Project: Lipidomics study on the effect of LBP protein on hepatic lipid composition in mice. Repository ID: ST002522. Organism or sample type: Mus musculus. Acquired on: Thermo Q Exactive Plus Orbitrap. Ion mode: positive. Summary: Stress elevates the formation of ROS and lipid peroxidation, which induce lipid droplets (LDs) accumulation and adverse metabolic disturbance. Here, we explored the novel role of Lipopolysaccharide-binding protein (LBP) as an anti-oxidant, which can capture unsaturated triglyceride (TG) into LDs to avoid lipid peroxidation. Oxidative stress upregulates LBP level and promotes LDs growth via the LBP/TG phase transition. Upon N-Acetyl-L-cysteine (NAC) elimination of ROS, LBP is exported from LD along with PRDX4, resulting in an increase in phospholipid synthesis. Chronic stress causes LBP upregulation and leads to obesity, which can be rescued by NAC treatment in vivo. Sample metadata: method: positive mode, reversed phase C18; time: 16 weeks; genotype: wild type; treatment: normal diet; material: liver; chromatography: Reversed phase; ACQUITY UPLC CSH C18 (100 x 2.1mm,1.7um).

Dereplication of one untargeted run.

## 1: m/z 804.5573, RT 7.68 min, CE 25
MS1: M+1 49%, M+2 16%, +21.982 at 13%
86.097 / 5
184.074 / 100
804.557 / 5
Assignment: C46H79NO8P+; most likely C46H78NO8P as [M+H]+. No structure assigned.
Fragment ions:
- 86.097 C5H12N+
- 184.074 C5H15NO4P+
- 804.557 C46H79NO8P+ (precursor)

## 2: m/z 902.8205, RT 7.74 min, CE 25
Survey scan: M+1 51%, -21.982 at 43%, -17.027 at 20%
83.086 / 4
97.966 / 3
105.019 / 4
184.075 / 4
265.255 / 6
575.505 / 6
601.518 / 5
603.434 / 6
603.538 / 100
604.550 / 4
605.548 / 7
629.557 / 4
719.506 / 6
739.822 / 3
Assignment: Level 3: TG 54:3 | C57H104O6 | [M+NH4]+.
Fragment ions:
- 265.255 C18H33O+
- 603.538 C39H71O4+
- 629.557 C41H73O4+

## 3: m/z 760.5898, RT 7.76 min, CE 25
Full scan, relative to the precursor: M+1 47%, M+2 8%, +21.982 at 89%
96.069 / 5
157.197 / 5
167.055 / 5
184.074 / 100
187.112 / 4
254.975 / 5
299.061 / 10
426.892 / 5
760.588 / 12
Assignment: Fragments are those of a phosphatidylcholine. Mass fits PC 34:1, C42H82NO8P, as [M+H]+. Sum composition; the individual chains are not resolved.
Fragment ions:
- 184.074 C5H15NO4P+
- 760.588 C42H83NO8P+ (precursor)

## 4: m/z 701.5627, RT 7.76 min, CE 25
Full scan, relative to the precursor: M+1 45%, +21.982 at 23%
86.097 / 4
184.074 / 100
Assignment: C39H78N2O6P+; most likely C39H77N2O6P as [M+H]+. No structure assigned. Class: Sphingolipids.
Fragment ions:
- 184.074 C5H15NO4P+

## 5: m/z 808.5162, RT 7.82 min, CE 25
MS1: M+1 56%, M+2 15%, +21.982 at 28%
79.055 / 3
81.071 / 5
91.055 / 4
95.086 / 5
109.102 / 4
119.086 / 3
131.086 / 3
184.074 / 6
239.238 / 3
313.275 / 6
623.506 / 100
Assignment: PS 38:6, C44H74NO10P, [M+H]+; phosphatidylserine by its class-specific fragments. Only the total of carbons and double bonds is known.
Fragment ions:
- 81.071 C6H9+
- 91.055 C7H7+
- 95.086 C7H11+
